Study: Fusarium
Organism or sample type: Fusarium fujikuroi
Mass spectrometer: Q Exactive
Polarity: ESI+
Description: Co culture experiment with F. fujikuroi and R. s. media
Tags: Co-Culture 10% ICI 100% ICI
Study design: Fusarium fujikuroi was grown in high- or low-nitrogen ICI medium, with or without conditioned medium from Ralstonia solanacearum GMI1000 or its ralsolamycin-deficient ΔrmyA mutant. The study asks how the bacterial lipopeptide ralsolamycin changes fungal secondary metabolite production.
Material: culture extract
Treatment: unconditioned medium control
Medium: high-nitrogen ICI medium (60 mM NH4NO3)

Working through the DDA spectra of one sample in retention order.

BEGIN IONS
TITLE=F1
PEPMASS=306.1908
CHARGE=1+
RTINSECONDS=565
71.0866 53 C5H11+
73.0658 25 C4H9O+
85.0657 6 C5H9O+
86.0973 18
97.1020 15 C7H13+
101.0242 11 C4H5O3+
101.0605 49 C5H9O2+
105.0706 100 C8H9+
106.0739 10
113.0602 7 C6H9O2+ (loss of C8H19NO4)
115.0394 9 C5H7O3+ (loss of C9H21NO3)
115.0758 8 C6H11O2+ (loss of C8H17NO4)
128.1077 10
129.0188 10 C5H5O4+ (loss of C9H23NO2)
141.0913 5 C8H13O2+ (loss of C6H15NO4)
143.0706 15
153.1276 8 C10H17O+ (loss of C4H11NO5)
155.0707 6 C8H11O3+ (loss of C6H17NO3)
185.1175 6 C10H17O3+ (loss of C4H11NO3)
239.0366 5
271.1541 35 C14H23O5+ (loss of H2O + NH3)
272.1580 5
END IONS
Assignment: Likely formula C14H24O6 ([M+NH4]+, ion C14H28NO6+).

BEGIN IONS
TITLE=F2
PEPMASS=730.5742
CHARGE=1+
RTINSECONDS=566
57.0709 13 C4H9+
67.0552 13 C5H7+
69.0709 22 C5H9+
71.0867 14 C5H11+
81.0709 23 C6H9+
83.0864 26 C6H11+
85.1019 10 C6H13+
93.0706 9 C7H9+
95.0863 29 C7H11+
97.0654 11 C6H9O+
97.1021 23 C7H13+
109.1019 14 C8H13+
111.1172 12 C8H15+
121.1016 20 C9H13+
135.1174 12 C10H15+
294.3158 13 C20H40N+
337.2524 14
339.2899 100 C21H39O3+
340.2933 26
367.3207 33 C23H43O3+
392.2930 17 C20H43NO4P+
654.2561 10
END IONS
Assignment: Composition C41H81NO7P+; not identified further.

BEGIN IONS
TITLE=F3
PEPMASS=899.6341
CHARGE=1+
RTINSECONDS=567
76.0403 4 C2H6NO2+
135.1170 2
158.0814 3
161.1325 1
201.1639 1
215.1797 4
229.1592 2
229.1948 1
243.2105 1
252.1596 2
266.1751 1
278.1756 2
292.1906 2
304.1912 2
321.2578 8 C24H33+
322.2611 2
339.2685 20 C24H35O+
340.2718 5
414.3003 100 C26H40NO3+
415.3036 29
416.3066 3
432.3110 3
END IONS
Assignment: Composition C52H87N2O10+; not identified further. Likely class: Steroids and steroid derivatives.
Possible structures for C26H43NO5 [2M+H]+ (probability): Glycoursodeoxycholic acid, CC(CCC(=O)NCC(=O)O)C1CCC2C3C(O)CC4CC(O)CCC4(C)C3CCC12C 0.30; glycodeoxycholic acid, CC(CCC(=O)NCC(=O)O)C1CCC2C3CCC4CC(O)CCC4(C)C3CC(O)C12C 0.06; Glycohyodeoxycholic acid, CC(CCC(=O)NCC(=O)O)C1CCC2C3CC(O)C4CC(O)CCC4(C)C3CCC12C 0.05; none of these 0.59

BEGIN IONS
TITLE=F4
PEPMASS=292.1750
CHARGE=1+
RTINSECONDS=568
55.0553 3
61.0296 3
69.0708 1
73.0658 100 C4H9O+
74.0691 5
95.0867 2
101.0604 1
105.0704 2
109.1016 2
115.0758 24 C6H11O2+ (loss of C7H15NO4)
116.0790 2
121.0287 1
129.0551 1
133.0864 38 C6H13O3+ (loss of C7H13NO3)
134.0895 3
143.0706 66
144.0739 5
END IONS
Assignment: Likely formula C13H22O6 ([M+NH4]+, ion C13H26NO6+). Likely class: Carboxylic acids and derivatives.

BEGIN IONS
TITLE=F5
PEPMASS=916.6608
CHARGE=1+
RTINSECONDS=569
76.0403 2
135.1173 1
158.0819 2
161.1330 1
215.1800 2
252.1599 1
278.1753 1
321.2586 4
332.2229 1
339.2685 10 C24H35O+
340.2721 3
354.2786 2
412.2837 1
414.3004 100 C26H40NO3+
415.3037 28
416.3068 3
432.3108 9
433.3143 2
450.3203 2
488.2685 3
END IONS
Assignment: Composition C52H90N3O10+; not identified further. This ion alone may not settle the call.

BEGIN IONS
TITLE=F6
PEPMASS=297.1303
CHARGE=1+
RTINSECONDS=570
73.0658 7 C4H9O+
81.0707 7 C6H9+
83.0500 5 C5H7O+
83.0864 7 C6H11+
93.0707 4 C7H9+
95.0864 8 C7H11+
101.0604 8 C5H9O2+ (loss of C8H13NaO4)
105.0706 22 C8H9+ (loss of C5H13NaO6)
107.0862 6 C8H11+ (loss of C5H11NaO6)
109.0654 5 C7H9O+ (loss of C6H13NaO5)
109.1018 6 C8H13+ (loss of C5H9NaO6)
115.0759 19 C6H11O2+ (loss of C7H11NaO4)
121.1017 4 C9H13+ (loss of C4H9NaO6)
135.0811 5 C9H11O+ (loss of C4H11NaO5)
143.0706 8
183.0631 22 C7H12NaO4+ (loss of C6H10O2)
195.1380 4 C12H19O2+ (loss of CH3NaO4)
197.0790 20 C8H14NaO4+ (loss of C5H8O2)
233.1321 4
245.1400 5 C12H21O5+ (loss of CHNaO)
254.1445 5
297.1313 100 precursor
END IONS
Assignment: Likely formula C13H22O6 ([M+Na]+, ion C13H22NaO6+).

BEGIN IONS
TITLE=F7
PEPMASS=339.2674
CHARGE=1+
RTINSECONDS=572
73.0658 13 C4H9O+
101.0605 36
102.0638 2
105.0706 100 C8H9+
106.0738 7
115.0758 5
143.0707 2
155.0703 5
183.0655 6
201.0758 1
206.0273 9
207.0307 1
238.0534 2
245.0472 1
266.0483 13
267.0516 2
305.1386 27
306.1420 5
321.2582 2
339.2683 5 precursor
END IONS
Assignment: Composition C24H35O+; not identified further. May be an in-source fragment.

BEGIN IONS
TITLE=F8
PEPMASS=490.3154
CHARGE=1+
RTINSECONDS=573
76.0403 32 C2H6NO2+
105.0706 12 C8H9+
107.0862 8 C8H11+
115.0758 8 C6H11O2+
117.0551 27 C5H9O3+
158.0813 30 C7H12NO3+
159.1172 8 C12H15+
199.1483 14 C15H19+
209.1332 30 C16H17+
211.1484 10 C16H19+
213.1642 20 C16H21+
225.1639 8 C17H21+
227.1433 32 C16H19O+
227.1787 15
241.1950 9 C18H25+
319.2423 55
320.2460 15
337.2528 100 C24H33O+ (loss of C4H11NO5)
338.2560 28
412.2848 82 C26H38NO3+ (loss of C2H6O3)
413.2880 28
488.2695 8
END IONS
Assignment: Composition C28H44NO6+; not identified further.

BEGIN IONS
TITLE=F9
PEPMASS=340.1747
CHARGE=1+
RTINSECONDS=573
73.0658 7 C4H9O+
101.0605 30 C5H9O2+
102.0637 2
105.0706 100 C8H9+
106.0739 9
115.0757 2
143.0706 1
155.0704 4
183.0655 4
206.0276 1
227.0891 2
245.0468 1
266.0481 2
267.0519 1
305.1386 26 C17H21O5+ (loss of H2O + NH3)
306.1421 6
321.2585 1
END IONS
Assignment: Likely formula C17H22O6 ([M+NH4]+, ion C17H26NO6+).

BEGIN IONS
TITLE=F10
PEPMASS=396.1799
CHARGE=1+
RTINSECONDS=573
105.0706 30 C8H9+
115.0758 13 C6H11O2+
143.0707 23
170.0450 8 C7H8NO4+
211.1124 13 C15H15O+ (loss of C8H11NO4)
237.1273 7 C17H17O+ (loss of C6H9NO4)
239.1068 11 C16H15O2+ (loss of C7H11NO3)
263.1068 100 C18H15O2+ (loss of C5H11NO3)
264.1107 22
265.1227 14 C18H17O2+ (loss of C5H9NO3)
291.1361 8
303.1382 12 C21H19O2+ (loss of C2H7NO3)
308.1649 8 C20H22NO2+ (loss of C3H4O3)
316.1336 10 C21H18NO2+ (loss of C2H8O3)
318.1494 28 C21H20NO2+ (loss of C2H6O3)
319.1611 16
336.1596 52 C21H22NO3+ (loss of C2H4O2)
337.1637 14
346.1441 10 C22H20NO3+ (loss of CH6O2)
364.1541 15 C22H22NO4+ (loss of CH4O)
378.1704 8 C23H24NO4+ (loss of H2O)
396.1820 7 precursor
END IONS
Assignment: Composition C23H26NO5+; not identified further.

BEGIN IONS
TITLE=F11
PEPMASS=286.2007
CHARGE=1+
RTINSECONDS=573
67.0553 9 C5H7+
69.0709 7 C5H9+
71.0866 8 C5H11+
73.0658 6 C4H9O+
81.0708 37 C6H9+
83.0864 6 C6H11+
90.0558 100 C3H8NO2+ (loss of C12H20O2)
95.0863 36 C7H11+ (loss of C8H17NO4)
97.1019 5 C7H13+ (loss of C8H15NO4)
101.0604 10 C5H9O2+ (loss of C10H19NO2)
109.1017 4 C8H13+ (loss of C7H15NO4)
115.0394 8 C5H7O3+ (loss of C10H21NO)
137.1329 45 C10H17+ (loss of C5H11NO4)
138.1361 5
155.1431 46 C10H19O+ (loss of C5H9NO3)
156.1469 5
161.1326 10 C12H17+ (loss of C3H11NO4)
179.1433 8 C12H19O+ (loss of C3H9NO3)
222.1851 6 C14H24NO+ (loss of CH2O2 + H2O)
240.1959 15 C14H26NO2+ (loss of CH2O2)
268.1907 11 C15H26NO3+ (loss of H2O)
286.2015 7 precursor
END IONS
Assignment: Composition C15H28NO4+; not identified further.

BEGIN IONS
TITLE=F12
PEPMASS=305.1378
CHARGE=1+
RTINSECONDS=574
71.0866 14 C5H11+
73.0658 16 C4H9O+
87.0450 1
101.0242 3
101.0605 34 C5H9O2+
102.0638 2
105.0706 100 C8H9+
106.0739 9
113.0600 2
115.0393 1
115.0757 2
117.0551 1
129.0187 2
129.0552 2
141.0912 1
143.0708 2
147.0289 1
155.0705 1
271.1541 9
END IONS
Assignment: Composition C17H21O5+; not identified further.

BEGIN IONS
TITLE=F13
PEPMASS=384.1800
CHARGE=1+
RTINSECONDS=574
105.0706 31 C8H9+
158.0449 14 C6H8NO4+
185.1328 66 C14H17+ (loss of C8H9NO5)
198.1045 11 C14H14O+•
211.1120 22 C15H15O+ (loss of C7H11NO4)
213.1279 24 C15H17O+ (loss of C7H9NO4)
235.1130 12 C17H15O+ (loss of C5H11NO4)
239.1065 22 C16H15O2+ (loss of C6H11NO3)
245.1329 32 C19H17+ (loss of C3H9NO5)
263.1072 29 C18H15O2+ (loss of C4H11NO3)
263.1429 13 C19H19O+ (loss of C3H7NO4)
265.1224 11 C18H17O2+ (loss of C4H9NO3)
273.1290 17 C20H17O+ (loss of C2H9NO4)
278.1537 29 C19H20NO+ (loss of C3H6O4)
288.1383 45 C20H18NO+ (loss of C2H8O4)
291.1257 12 C19H17NO2+•
306.1490 100 C20H20NO2+ (loss of C2H6O3)
307.1551 21
316.1334 19 C21H18NO2+ (loss of CH8O3)
324.1602 23 C20H22NO3+ (loss of C2H4O2)
334.1441 45 C21H20NO3+ (loss of CH6O2)
335.1494 12
END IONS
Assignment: Composition C22H26NO5+; not identified further.

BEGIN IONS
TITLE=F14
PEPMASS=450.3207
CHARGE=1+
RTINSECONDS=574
76.0403 33 C2H6NO2+
135.1174 12 C10H15+
147.1169 8 C11H15+
149.1326 9 C11H17+
158.0813 20 C7H12NO3+
161.1326 10 C12H17+
201.1642 11 C15H21+
211.1483 11 C16H19+
215.1798 23 C16H23+
229.1590 13 C16H21O+
229.1946 9
243.1750 7 C17H23O+
243.2110 7 C18H27+
252.1588 7
278.1755 8 C16H24NO3+ (loss of C10H20O2)
304.1903 7 C18H26NO3+ (loss of C8H18O2)
321.2581 41 C24H33+ (loss of C2H11NO5)
322.2613 10
339.2686 66 C24H35O+ (loss of C2H9NO4)
340.2720 20
414.3003 100 C26H40NO3+ (loss of 2 H2O)
415.3039 33
END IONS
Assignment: Glycoursodeoxycholic acid, CC(CCC(=O)NCC(=O)O)C1CCC2C3C(O)CC4CC(O)CCC4(C)C3CCC12C or a close isomer (C26H43NO5, [M+H]+).
Possible structures for C26H43NO5 [M+H]+ (probability): glycodeoxycholic acid, CC(CCC(=O)NCC(=O)O)C1CCC2C3CCC4CC(O)CCC4(C)C3CC(O)C12C 0.30; Glycoursodeoxycholic acid, CC(CCC(=O)NCC(=O)O)C1CCC2C3C(O)CC4CC(O)CCC4(C)C3CCC12C 0.11; none of these 0.59

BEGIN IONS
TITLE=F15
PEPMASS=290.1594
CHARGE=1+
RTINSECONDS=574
55.0553 1
57.0710 5 C4H9+
61.0295 3
67.0553 3
71.0866 4
73.0658 42 C4H9O+
83.0499 3
87.0449 2
101.0240 1
101.0604 5 C5H9O2+ (loss of C8H15NO4)
105.0705 1
111.0445 37 C6H7O2+ (loss of C7H17NO4)
112.0479 2
115.0758 40 C6H11O2+ (loss of C7H13NO4)
117.0550 1
129.0551 100 C6H9O3+ (loss of C7H15NO3)
130.0583 7
133.0864 20 C6H13O3+ (loss of C7H11NO3)
143.0706 28
171.0653 9 C8H11O4+ (loss of C5H13NO2)
172.0685 1
189.0760 1
END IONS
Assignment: Likely formula C13H20O6 ([M+NH4]+, ion C13H24NO6+).

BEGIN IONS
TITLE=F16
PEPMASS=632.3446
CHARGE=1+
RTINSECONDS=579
84.0816 100 C5H10N+
112.0761 8 C6H10NO+
115.0756 8 C6H11O2+
117.0549 11 C5H9O3+
140.0710 15 C7H10NO2+
158.0839 9
160.0764 10 C10H10NO+
241.1915 16 C13H25N2O2+
259.1440 13
319.2428 12 C24H31+
337.2527 23
412.2838 9
417.1880 34
418.1921 7
466.2036 9
484.2167 10
486.2202 9 C32H28N3O2+ (loss of C3H18N2O4)
528.3298 8
542.3459 80
543.3486 60 C34H45N3O3+•
544.3523 16
630.3642 11
END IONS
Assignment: Likely formula C35H45N5O6 ([M+H]+, ion C35H46N5O6+). Likely class: Carboxylic acids and derivatives.
Possible structures for C35H45N5O6 [M+H]+ (probability): COn1cc(CC2NC(=O)C(CCCCCCO)NC(=O)C3CCCCN3C(=O)C(Cc3ccccc3)NC2=O)c2ccccc21 0.26; none of these 0.74

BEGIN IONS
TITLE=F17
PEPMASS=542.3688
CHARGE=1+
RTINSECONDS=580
101.0605 5 C5H9O2+
105.0705 5 C8H9+
115.0758 6 C6H11O2+
117.0551 97 C5H9O3+
118.0585 6
175.1238 6
209.1338 5 C16H17+
213.1635 5 C16H21+
227.1425 6
295.2061 4 C21H27O+
319.2424 26
320.2461 7
337.2528 67
338.2559 21
355.2634 14
356.2660 6
454.2943 8
471.3109 100 C29H43O5+ (loss of H9NO3)
472.3141 34
473.3178 6
489.3216 12 C29H45O6+ (loss of 2 H2O + NH3)
490.3244 5
END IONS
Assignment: Likely formula C29H48O8 ([M+NH4]+, ion C29H52NO8+).

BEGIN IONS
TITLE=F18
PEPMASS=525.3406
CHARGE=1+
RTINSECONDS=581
105.0704 6 C8H9+
117.0550 100 C5H9O3+
118.0584 5
175.1235 18
199.1486 4 C15H19+
209.1332 11 C16H17+
211.1485 5 C16H19+
213.1639 8 C16H21+
227.1433 11 C16H19O+
227.1790 6
229.1590 5 C16H21O+
295.2064 7
319.2423 37
320.2455 11
337.2527 84
338.2560 24
355.2633 7
412.2847 38 C23H40O6+•
413.2878 12
471.3106 78 C29H43O5+ (loss of 3 H2O)
472.3136 28
473.3162 4
END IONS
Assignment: Composition C29H49O8+; not identified further. This ion alone may not settle the call.

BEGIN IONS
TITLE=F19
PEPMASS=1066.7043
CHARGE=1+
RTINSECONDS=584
84.0816 1
117.0551 28 C5H9O3+
209.1334 1
319.2427 9 C24H31+
320.2460 2
337.2529 29 C24H33O+
338.2560 7
355.2645 3
412.2872 1
453.2984 3
470.2876 5 C35H36N+
471.3108 100 C29H43O5+
472.3142 28
489.3212 32 C29H45O6+
490.3242 11
502.2271 1
542.2343 3
547.3213 7
548.3305 1
END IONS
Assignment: Likely formula C29H48O8 ([2M+NH4]+, ion C58H100NO16+). Likely class: Steroids and steroid derivatives. This ion alone may not settle the call.

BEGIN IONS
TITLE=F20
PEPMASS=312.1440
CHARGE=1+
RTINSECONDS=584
57.0346 7 C3H5O+
69.0710 4 C5H9+
73.0658 4
81.0708 3
83.0499 3
91.0551 20 C7H7+
95.0863 3
101.0605 4 C5H9O2+
105.0706 17 C8H9+
109.1017 4
115.0758 10 C6H11O2+ (loss of C9H11NO4)
117.0551 6 C5H9O3+ (loss of C10H13NO3)
135.0809 3
141.0914 3
143.0708 4
155.1069 7 C9H15O2+ (loss of C6H7NO4)
157.0861 4 C8H13O3+ (loss of C7H9NO3)
159.0654 100 C7H11O4+ (loss of C8H11NO2)
160.0688 8
199.1332 7 C11H19O3+ (loss of C4H3NO3)
235.0964 19 C13H15O4+ (loss of C2H7NO2)
236.0998 3
END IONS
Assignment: Likely formula C15H18O6 ([M+NH4]+, ion C15H22NO6+).
